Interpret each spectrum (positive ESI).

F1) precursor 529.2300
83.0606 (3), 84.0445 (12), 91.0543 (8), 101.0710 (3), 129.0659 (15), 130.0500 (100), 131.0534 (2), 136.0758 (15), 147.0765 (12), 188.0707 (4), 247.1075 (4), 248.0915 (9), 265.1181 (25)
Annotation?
Ion formula C26H33N4O8+; adduct and structure open. Class: Carboxylic acids and derivatives. Estimated probability 1.00. Observed at 72 s.
Possible structures for C13H16N2O4 [2M+H]+ (probability): 30% Phenylacetylglutamine, NC(=O)CCC(NC(=O)Cc1ccccc1)C(=O)O; 70% other
Peak formulas, by exact mass: 84.0445 = C4H6NO+; 91.0543 = C7H7+; 129.0659 = C5H9N2O2+; 130.0500 = C5H8NO3+; 136.0758 = C8H10NO+; 147.0765 = C5H11N2O3+; 247.1075 = C13H15N2O3+; 248.0915 = C13H14NO4+; 265.1181 = C13H17N2O4+

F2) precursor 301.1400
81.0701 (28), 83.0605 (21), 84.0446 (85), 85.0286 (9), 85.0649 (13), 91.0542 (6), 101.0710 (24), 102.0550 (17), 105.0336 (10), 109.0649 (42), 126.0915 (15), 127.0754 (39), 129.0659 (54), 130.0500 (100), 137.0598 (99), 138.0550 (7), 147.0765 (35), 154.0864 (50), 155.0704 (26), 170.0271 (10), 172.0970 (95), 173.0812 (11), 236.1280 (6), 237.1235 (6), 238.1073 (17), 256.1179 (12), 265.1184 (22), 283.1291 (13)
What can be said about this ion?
C13H21N2O6+; most likely C13H20N2O6 as [M+H]+. No structure assigned. Class: Carboxylic acids and derivatives. Estimated probability 0.93. Observed at 70 s.
Peak formulas, by exact mass: 81.0701 = C6H9+; 83.0605 = C4H7N2+; 84.0446 = C4H6NO+; 85.0286 = C4H5O2+; 85.0649 = C5H9O+; 91.0542 = C7H7+; 101.0710 = C4H9N2O+; 102.0550 = C4H8NO2+; 105.0336 = C7H5O+; 109.0649 = C7H9O+; 126.0915 = C7H12NO+; 127.0754 = C7H11O2+; 129.0659 = C5H9N2O2+; 130.0500 = C5H8NO3+; 137.0598 = C8H9O2+; 138.0550 = C7H8NO2+; 147.0765 = C5H11N2O3+; 154.0864 = C8H12NO2+; 155.0704 = C8H11O3+; 172.0970 = C8H14NO3+; 173.0812 = C8H13O4+; 237.1235 = C12H17N2O3+ (loss of CH2O2 + H2O); 238.1073 = C12H16NO4+ (loss of CH5NO2); 256.1179 = C12H18NO5+ (loss of CH3NO); 265.1184 = C13H17N2O4+ (loss of 2 H2O); 283.1291 = C13H19N2O5+ (loss of H2O)

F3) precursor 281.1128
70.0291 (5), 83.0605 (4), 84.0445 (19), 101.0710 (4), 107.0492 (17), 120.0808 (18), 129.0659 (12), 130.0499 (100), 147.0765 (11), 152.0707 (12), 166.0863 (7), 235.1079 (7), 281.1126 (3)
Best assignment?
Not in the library, but it fragments like FA 9:4 amide of glutamine offset by +1.9793 = +O -CH2. Likely C13H16N2O5, observed as [M+H]+. The scaffold is a hypothesis. Observed at 57 s.
Peak formulas, by exact mass: 83.0605 = C4H7N2+; 84.0445 = C4H6NO+; 101.0710 = C4H9N2O+; 107.0492 = C7H7O+; 120.0808 = C8H10N+; 129.0659 = C5H9N2O2+; 130.0499 = C5H8NO3+; 147.0765 = C5H11N2O3+; 152.0707 = C8H10NO2+; 235.1079 = C12H15N2O3+ (loss of CH2O2); 281.1126 = C13H17N2O5+ (precursor)

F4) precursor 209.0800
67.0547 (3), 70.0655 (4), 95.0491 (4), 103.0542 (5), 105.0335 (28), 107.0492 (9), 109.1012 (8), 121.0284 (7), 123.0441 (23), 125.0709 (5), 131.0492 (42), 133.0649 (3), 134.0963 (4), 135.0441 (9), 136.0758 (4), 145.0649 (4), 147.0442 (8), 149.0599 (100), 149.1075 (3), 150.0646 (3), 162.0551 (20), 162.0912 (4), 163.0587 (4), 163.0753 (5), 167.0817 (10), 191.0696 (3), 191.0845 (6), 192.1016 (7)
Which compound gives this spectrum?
Ion formula C11H13O4+; adduct and structure open. Estimated probability 1.00. Observed at 57 s.
Peak formulas, by exact mass: 95.0491 = C6H7O+; 103.0542 = C8H7+; 105.0335 = C7H5O+; 107.0492 = C7H7O+; 109.1012 = C8H13+ (loss of C3O4); 121.0284 = C7H5O2+ (loss of C4H8O2); 123.0441 = C7H7O2+ (loss of C4H6O2); 131.0492 = C9H7O+ (loss of C2H6O3); 135.0441 = C8H7O2+ (loss of C3H6O2); 145.0649 = C10H9O+ (loss of CH2O2 + H2O); 147.0442 = C9H7O2+ (loss of C2H6O2); 149.0599 = C9H9O2+ (loss of C2H4O2); 163.0753 = C10H11O2+ (loss of CH2O2)

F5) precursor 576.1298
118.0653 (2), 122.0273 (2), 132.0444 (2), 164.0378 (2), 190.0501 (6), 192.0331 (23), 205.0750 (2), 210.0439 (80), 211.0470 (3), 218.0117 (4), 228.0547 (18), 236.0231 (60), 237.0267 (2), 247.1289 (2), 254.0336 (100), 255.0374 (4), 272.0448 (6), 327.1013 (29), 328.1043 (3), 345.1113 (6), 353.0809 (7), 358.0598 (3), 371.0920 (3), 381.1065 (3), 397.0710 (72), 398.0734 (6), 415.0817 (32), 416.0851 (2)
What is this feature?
Unassigned. Observed at 59 s.

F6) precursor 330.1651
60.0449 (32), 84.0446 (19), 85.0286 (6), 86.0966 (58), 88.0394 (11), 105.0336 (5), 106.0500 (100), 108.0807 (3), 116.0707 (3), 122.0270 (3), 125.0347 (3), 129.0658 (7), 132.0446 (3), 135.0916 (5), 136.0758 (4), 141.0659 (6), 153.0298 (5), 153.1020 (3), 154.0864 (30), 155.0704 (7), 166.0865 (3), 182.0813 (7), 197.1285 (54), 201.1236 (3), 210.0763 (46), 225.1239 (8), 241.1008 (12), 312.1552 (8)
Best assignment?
Ion formula C14H24N3O6+; adduct and structure open. Estimated probability 0.97. Observed at 66 s.
Peak formulas, by exact mass: 60.0449 = C2H6NO+; 84.0446 = C4H6NO+; 85.0286 = C4H5O2+; 86.0966 = C5H12N+; 88.0394 = C3H6NO2+; 105.0336 = C7H5O+; 106.0500 = C3H8NO3+; 129.0658 = C5H9N2O2+; 135.0916 = C8H11N2+; 141.0659 = C6H9N2O2+; 153.0298 = C6H5N2O3+; 154.0864 = C8H12NO2+; 155.0704 = C8H11O3+; 182.0813 = C9H12NO3+; 197.1285 = C10H17N2O2+; 210.0763 = C10H12NO4+; 225.1239 = C11H17N2O3+; 312.1552 = C14H22N3O5+ (loss of H2O)

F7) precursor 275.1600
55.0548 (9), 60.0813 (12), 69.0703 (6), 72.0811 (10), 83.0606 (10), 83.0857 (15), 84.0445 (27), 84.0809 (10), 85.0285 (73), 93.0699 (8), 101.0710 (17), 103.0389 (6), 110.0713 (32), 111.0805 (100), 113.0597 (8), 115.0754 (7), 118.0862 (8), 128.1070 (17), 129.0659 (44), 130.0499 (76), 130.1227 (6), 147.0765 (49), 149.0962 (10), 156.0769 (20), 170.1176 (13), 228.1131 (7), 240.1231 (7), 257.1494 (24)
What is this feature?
C12H23N2O5+; most likely C12H22N2O5 as [M+H]+. No structure assigned. Class: Carboxylic acids and derivatives. Estimated probability 0.93. Observed at 62 s.
Possible structures for C12H22N2O5 [M+H]+ (probability): 30% N(2)-(3-hydroxy-3-methylhexanoyl)-glutamine, CCCC(C)(O)CC(=O)NC(CCC(N)=O)C(=O)O; 3% 5-amino-2-(3-hydroxyheptanoylamino)-5-oxopentanoic acid, CCCCC(O)CC(=O)NC(CCC(N)=O)C(=O)O (in silico); 67% other
Peak formulas, by exact mass: 55.0548 = C4H7+; 60.0813 = C3H10N+; 69.0703 = C5H9+; 72.0811 = C4H10N+; 83.0606 = C4H7N2+; 83.0857 = C6H11+; 84.0445 = C4H6NO+; 84.0809 = C5H10N+; 85.0285 = C4H5O2+; 93.0699 = C7H9+; 101.0710 = C4H9N2O+; 103.0389 = C4H7O3+; 111.0805 = C7H11O+; 113.0597 = C6H9O2+; 115.0754 = C6H11O2+; 118.0862 = C5H12NO2+; 128.1070 = C7H14NO+; 129.0659 = C5H9N2O2+; 130.0499 = C5H8NO3+; 130.1227 = C7H16NO+; 147.0765 = C5H11N2O3+; 149.0962 = C10H13O+; 170.1176 = C9H16NO2+; 240.1231 = C12H18NO4+ (loss of H2O + NH3); 257.1494 = C12H21N2O4+ (loss of H2O)

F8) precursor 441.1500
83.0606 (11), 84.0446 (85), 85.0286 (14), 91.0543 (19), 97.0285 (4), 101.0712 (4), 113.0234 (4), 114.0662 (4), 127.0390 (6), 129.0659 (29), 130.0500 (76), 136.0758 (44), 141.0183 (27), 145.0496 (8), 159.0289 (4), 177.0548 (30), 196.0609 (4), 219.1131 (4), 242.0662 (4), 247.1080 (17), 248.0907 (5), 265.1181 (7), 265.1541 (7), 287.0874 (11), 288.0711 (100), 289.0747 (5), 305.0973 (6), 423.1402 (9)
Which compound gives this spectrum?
C19H25N2O10+; most likely C19H24N2O10 as [M+H]+. No structure assigned. Class: Carboxylic acids and derivatives. Estimated probability 0.97. Observed at 55 s.
Possible structures for C19H24N2O10 [M+H]+ (probability): 13% NC(=O)CCC(NC(=O)Cc1ccccc1)C(=O)OC1OC(C(=O)O)C(O)C(O)C1O (in silico); 87% other
Peak formulas, by exact mass: 83.0606 = C4H7N2+; 84.0446 = C4H6NO+; 85.0286 = C4H5O2+; 91.0543 = C7H7+; 97.0285 = C5H5O2+; 127.0390 = C6H7O3+; 129.0659 = C5H9N2O2+; 130.0500 = C5H8NO3+; 136.0758 = C8H10NO+; 141.0183 = C6H5O4+; 145.0496 = C6H9O4+; 159.0289 = C6H7O5+; 177.0548 = C10H9O3+; 219.1131 = C12H15N2O2+; 242.0662 = C10H12NO6+; 247.1080 = C13H15N2O3+; 248.0907 = C13H14NO4+; 265.1181 = C13H17N2O4+; 265.1541 = C14H21N2O3+; 287.0874 = C11H15N2O7+; 288.0711 = C11H14NO8+; 305.0973 = C11H17N2O8+; 423.1402 = C19H23N2O9+ (loss of H2O)

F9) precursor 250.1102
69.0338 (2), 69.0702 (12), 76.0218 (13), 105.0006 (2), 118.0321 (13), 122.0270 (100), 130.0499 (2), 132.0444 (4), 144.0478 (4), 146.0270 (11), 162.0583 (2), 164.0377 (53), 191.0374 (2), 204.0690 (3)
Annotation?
C10H20NO4S+; most likely C10H19NO4S as [M+H]+. No structure assigned. Class: Carboxylic acids and derivatives. Estimated probability 0.95. Observed at 64 s.
Possible structures for C10H19NO4S [M+H]+ (probability): 17% N-acetylfelinine*, CC(=O)NC(CSC(C)(C)CCO)C(=O)O; 4% CC(=O)NC(CSCCC(C)(C)O)C(=O)O; 79% other
Peak formulas, by exact mass: 69.0702 = C5H9+; 76.0218 = C2H6NS+; 118.0321 = C4H8NOS+; 122.0270 = C3H8NO2S+; 146.0270 = C5H8NO2S+; 164.0377 = C5H10NO3S+ (loss of C5H10O)

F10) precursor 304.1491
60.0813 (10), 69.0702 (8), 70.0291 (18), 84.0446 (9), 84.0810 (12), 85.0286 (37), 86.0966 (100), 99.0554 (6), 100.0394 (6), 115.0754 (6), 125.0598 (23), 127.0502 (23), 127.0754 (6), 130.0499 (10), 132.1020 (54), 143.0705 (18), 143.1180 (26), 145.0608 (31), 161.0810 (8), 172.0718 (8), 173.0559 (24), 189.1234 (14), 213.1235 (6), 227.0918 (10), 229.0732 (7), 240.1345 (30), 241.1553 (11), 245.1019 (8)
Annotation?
C12H22N3O6+; most likely C12H21N3O6 as [M+H]+. No structure assigned. Estimated probability 0.97. Observed at 65 s.
Peak formulas, by exact mass: 60.0813 = C3H10N+; 69.0702 = C5H9+; 70.0291 = C3H4NO+; 84.0446 = C4H6NO+; 84.0810 = C5H10N+; 85.0286 = C4H5O2+; 86.0966 = C5H12N+; 99.0554 = C4H7N2O+; 100.0394 = C4H6NO2+; 115.0754 = C6H11O2+; 125.0598 = C7H9O2+; 127.0502 = C5H7N2O2+; 127.0754 = C7H11O2+; 130.0499 = C5H8NO3+; 132.1020 = C6H14NO2+; 143.0705 = C7H11O3+; 143.1180 = C7H15N2O+; 145.0608 = C5H9N2O3+; 161.0810 = C7H13O4+; 172.0718 = C6H10N3O3+; 173.0559 = C6H9N2O4+; 189.1234 = C8H17N2O3+; 213.1235 = C10H17N2O3+ (loss of C2H5NO3); 227.0918 = C11H15O5+ (loss of CH7N3O); 240.1345 = C11H18N3O3+ (loss of CH2O2 + H2O); 245.1019 = C11H17O6+ (loss of CH5N3)

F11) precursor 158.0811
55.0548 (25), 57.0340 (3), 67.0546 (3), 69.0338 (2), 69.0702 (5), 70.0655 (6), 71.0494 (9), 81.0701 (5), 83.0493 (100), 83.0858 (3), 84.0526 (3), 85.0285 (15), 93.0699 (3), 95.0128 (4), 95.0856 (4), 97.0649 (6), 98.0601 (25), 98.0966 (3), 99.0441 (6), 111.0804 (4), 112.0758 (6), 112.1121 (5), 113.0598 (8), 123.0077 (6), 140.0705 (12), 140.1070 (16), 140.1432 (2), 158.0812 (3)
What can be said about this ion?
C7H12NO3+; most likely C7H11NO3 as [M+H]+. No structure assigned. Estimated probability 0.86. Observed at 71 s.
Peak formulas, by exact mass: 55.0548 = C4H7+; 69.0702 = C5H9+ (loss of C2H3NO3); 70.0655 = C4H8N+ (loss of C3H4O3); 71.0494 = C4H7O+ (loss of C3H5NO2); 81.0701 = C6H9+ (loss of CH3NO3); 83.0493 = C5H7O+ (loss of C2H5NO2); 85.0285 = C4H5O2+ (loss of C3H7NO); 95.0128 = C5H3O2+ (loss of C2H9NO); 97.0649 = C6H9O+ (loss of CH3NO2); 98.0601 = C5H8NO+ (loss of C2H4O2); 99.0441 = C5H7O2+ (loss of C2H5NO); 112.0758 = C6H10NO+ (loss of CH2O2); 113.0598 = C6H9O2+ (loss of CH3NO); 140.0705 = C7H10NO2+ (loss of H2O); 158.0812 = C7H12NO3+ (precursor)

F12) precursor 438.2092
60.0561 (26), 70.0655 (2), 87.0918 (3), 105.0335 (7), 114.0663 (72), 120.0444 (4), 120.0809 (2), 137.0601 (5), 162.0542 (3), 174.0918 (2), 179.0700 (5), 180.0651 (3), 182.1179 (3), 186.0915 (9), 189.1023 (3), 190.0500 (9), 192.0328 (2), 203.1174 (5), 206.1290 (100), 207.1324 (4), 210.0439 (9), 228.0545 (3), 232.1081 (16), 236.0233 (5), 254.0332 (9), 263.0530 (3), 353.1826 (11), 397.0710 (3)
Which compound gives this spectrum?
Unassigned. Observed at 67 s.

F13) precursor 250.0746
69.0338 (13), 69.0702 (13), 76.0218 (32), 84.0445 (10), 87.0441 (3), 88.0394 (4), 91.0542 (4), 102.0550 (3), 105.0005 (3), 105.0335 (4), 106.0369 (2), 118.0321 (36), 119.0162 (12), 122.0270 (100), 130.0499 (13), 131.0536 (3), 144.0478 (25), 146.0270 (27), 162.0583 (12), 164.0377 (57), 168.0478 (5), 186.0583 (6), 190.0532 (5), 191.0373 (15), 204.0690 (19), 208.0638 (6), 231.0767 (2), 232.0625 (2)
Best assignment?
C9H16NO5S+; most likely C9H15NO5S as [M+H]+. No structure assigned. Class: Carboxylic acids and derivatives. Estimated probability 0.97. Observed at 71 s.
Possible structures for C9H15NO5S [M+H]+ (probability): 35% 3-[(2R)-2-acetamido-2-carboxyethyl]sulfanylbutanoic acid, CC(=O)NC(CSC(C)CC(=O)O)C(=O)O; 11% CC(=O)NC(CSCC(C)C(=O)O)C(=O)O; 54% other
Peak formulas, by exact mass: 69.0338 = C4H5O+; 69.0702 = C5H9+; 76.0218 = C2H6NS+; 84.0445 = C4H6NO+; 88.0394 = C3H6NO2+; 105.0335 = C7H5O+; 118.0321 = C4H8NOS+; 119.0162 = C4H7O2S+; 122.0270 = C3H8NO2S+; 130.0499 = C5H8NO3+; 144.0478 = C6H10NOS+; 146.0270 = C5H8NO2S+; 162.0583 = C6H12NO2S+ (loss of C3H4O3); 164.0377 = C5H10NO3S+ (loss of C4H6O2); 168.0478 = C8H10NOS+ (loss of CH6O4); 186.0583 = C8H12NO2S+ (loss of CH2O2 + H2O); 190.0532 = C7H12NO3S+ (loss of C2H4O2); 191.0373 = C7H11O4S+ (loss of C2H5NO); 204.0690 = C8H14NO3S+ (loss of CH2O2); 208.0638 = C7H14NO4S+ (loss of C2H2O)

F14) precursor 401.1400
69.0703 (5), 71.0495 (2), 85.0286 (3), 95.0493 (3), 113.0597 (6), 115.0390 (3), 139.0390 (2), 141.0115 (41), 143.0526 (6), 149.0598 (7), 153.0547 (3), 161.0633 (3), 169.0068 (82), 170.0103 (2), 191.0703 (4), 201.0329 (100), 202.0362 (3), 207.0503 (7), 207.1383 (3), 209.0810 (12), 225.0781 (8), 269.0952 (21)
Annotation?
Unassigned. Observed at 67 s.

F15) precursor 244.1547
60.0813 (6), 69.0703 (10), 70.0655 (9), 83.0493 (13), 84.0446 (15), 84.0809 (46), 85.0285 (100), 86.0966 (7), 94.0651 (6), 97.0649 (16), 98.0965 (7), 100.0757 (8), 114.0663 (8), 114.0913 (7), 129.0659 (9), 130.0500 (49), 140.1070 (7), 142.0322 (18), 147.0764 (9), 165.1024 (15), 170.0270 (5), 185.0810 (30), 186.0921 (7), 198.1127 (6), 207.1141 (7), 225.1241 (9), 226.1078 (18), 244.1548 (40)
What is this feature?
[M+H]+ of CAR 5:1, C12H21NO4 (rule-based lipid annotation). The chain is known only by its carbons and double bonds. Observed at 63 s.
Peak formulas, by exact mass: 60.0813 = C3H10N+; 69.0703 = C5H9+; 70.0655 = C4H8N+; 83.0493 = C5H7O+; 84.0446 = C4H6NO+; 84.0809 = C5H10N+; 85.0285 = C4H5O2+; 86.0966 = C5H12N+; 94.0651 = C6H8N+; 97.0649 = C6H9O+; 98.0965 = C6H12N+; 100.0757 = C5H10NO+; 114.0913 = C6H12NO+; 130.0500 = C5H8NO3+; 140.1070 = C8H14NO+; 185.0810 = C9H13O4+ (loss of C3H9N); 198.1127 = C10H16NO3+ (loss of C2H6O); 244.1548 = C12H22NO4+ (precursor)

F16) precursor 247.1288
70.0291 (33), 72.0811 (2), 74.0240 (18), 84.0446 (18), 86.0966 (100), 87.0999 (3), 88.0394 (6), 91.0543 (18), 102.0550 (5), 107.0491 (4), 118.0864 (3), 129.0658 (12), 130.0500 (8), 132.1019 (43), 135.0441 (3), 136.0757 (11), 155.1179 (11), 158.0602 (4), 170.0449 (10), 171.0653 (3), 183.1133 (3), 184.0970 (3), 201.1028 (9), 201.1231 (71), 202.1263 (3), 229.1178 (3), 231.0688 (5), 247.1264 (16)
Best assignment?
C10H19N2O5+; most likely C10H18N2O5 as [M+H]+. No structure assigned. Estimated probability 0.95. Observed at 62 s.
Possible structures for C10H18N2O5 [M+H]+ (probability): 43% beta-Aspartylleucine, CC(C)CC(NC(=O)CC(N)C(=O)O)C(=O)O; 3% Asp-Ile, CCC(C)C(NC(=O)C(N)CC(=O)O)C(=O)O; 54% other
Peak formulas, by exact mass: 70.0291 = C3H4NO+; 74.0240 = C2H4NO2+; 84.0446 = C4H6NO+; 86.0966 = C5H12N+; 88.0394 = C3H6NO2+; 91.0543 = C7H7+; 102.0550 = C4H8NO2+; 107.0491 = C7H7O+; 129.0658 = C5H9N2O2+; 130.0500 = C5H8NO3+; 132.1019 = C6H14NO2+; 136.0757 = C8H10NO+; 155.1179 = C8H15N2O+ (loss of C2H4O4); 170.0449 = C7H8NO4+ (loss of C3H11NO); 201.1231 = C9H17N2O3+ (loss of CH2O2); 247.1264 = C10H19N2O5+ (precursor)

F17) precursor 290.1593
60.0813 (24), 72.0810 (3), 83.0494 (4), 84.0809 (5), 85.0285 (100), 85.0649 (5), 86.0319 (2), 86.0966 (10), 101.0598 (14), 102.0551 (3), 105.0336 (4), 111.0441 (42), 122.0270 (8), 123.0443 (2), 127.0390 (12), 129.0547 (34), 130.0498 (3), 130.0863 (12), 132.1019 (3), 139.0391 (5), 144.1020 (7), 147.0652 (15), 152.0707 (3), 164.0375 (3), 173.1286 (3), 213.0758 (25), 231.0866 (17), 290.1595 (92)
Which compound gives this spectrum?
CAR 6:1;O2, C13H23NO6, [M+H]+; acylcarnitine by its class-specific fragments. Observed at 63 s.
Peak formulas, by exact mass: 60.0813 = C3H10N+; 84.0809 = C5H10N+; 85.0285 = C4H5O2+; 85.0649 = C5H9O+; 86.0966 = C5H12N+; 101.0598 = C5H9O2+; 111.0441 = C6H7O2+; 127.0390 = C6H7O3+; 129.0547 = C6H9O3+; 130.0863 = C6H12NO2+; 139.0391 = C7H7O3+; 144.1020 = C7H14NO2+; 147.0652 = C6H11O4+; 213.0758 = C10H13O5+ (loss of C3H11NO); 231.0866 = C10H15O6+ (loss of C3H9N); 290.1595 = C13H24NO6+ (precursor)

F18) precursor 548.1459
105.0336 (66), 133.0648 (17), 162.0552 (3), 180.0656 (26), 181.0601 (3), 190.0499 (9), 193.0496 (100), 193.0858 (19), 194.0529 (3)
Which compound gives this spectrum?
Unassigned. Observed at 68 s.

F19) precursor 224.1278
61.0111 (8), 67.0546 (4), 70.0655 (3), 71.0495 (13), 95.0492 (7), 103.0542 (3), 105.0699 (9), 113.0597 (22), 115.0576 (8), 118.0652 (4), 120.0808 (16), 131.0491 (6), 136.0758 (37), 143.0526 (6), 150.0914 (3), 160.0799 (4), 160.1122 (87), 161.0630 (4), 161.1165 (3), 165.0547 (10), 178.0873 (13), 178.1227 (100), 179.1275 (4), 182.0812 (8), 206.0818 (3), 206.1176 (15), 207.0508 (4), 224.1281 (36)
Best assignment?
Ion formula C12H18NO3+; adduct and structure open. Class: Carboxylic acids and derivatives. Estimated probability 1.00. Observed at 63 s.
Peak formulas, by exact mass: 67.0546 = C5H7+; 71.0495 = C4H7O+; 95.0492 = C6H7O+; 105.0699 = C8H9+; 113.0597 = C6H9O2+; 118.0652 = C8H8N+; 120.0808 = C8H10N+; 131.0491 = C9H7O+ (loss of C3H11NO2); 136.0758 = C8H10NO+ (loss of C4H8O2); 160.1122 = C11H14N+ (loss of CH2O2 + H2O); 165.0547 = C9H9O3+ (loss of C3H9N); 178.0873 = C10H12NO2+ (loss of C2H6O); 178.1227 = C11H16NO+ (loss of CH2O2); 182.0812 = C9H12NO3+ (loss of C3H6); 206.1176 = C12H16NO2+ (loss of H2O); 224.1281 = C12H18NO3+ (precursor)

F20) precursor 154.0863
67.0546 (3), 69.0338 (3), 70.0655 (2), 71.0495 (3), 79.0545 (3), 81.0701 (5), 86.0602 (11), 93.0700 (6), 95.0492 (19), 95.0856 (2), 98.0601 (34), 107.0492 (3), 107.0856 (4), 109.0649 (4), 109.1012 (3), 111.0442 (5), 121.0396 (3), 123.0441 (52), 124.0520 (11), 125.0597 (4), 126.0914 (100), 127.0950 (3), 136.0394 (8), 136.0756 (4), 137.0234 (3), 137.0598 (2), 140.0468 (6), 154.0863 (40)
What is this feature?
Ion formula C8H12NO2+; adduct and structure open. Estimated probability 1.00. Observed at 57 s.
Peak formulas, by exact mass: 81.0701 = C6H9+ (loss of C2H3NO2); 86.0602 = C4H8NO+ (loss of C4H4O); 93.0700 = C7H9+ (loss of CH3NO2); 95.0492 = C6H7O+ (loss of C2H5NO); 98.0601 = C5H8NO+ (loss of C3H4O); 109.0649 = C7H9O+ (loss of CH3NO); 111.0442 = C6H7O2+ (loss of C2H5N); 123.0441 = C7H7O2+ (loss of CH5N); 124.0520 = C7H8O2+•; 126.0914 = C7H12NO+ (loss of CO); 154.0863 = C8H12NO2+ (precursor)

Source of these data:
Source: Homo sapiens
Mass spectrometer: Q Exactive
Run details: method: C18 positive ESI, Q Exactive; extract: methanol; material: urine; clinical group: healthy
Dataset: Amerindians UrbanizationGradient
Tags: feces, urine, skin, urban
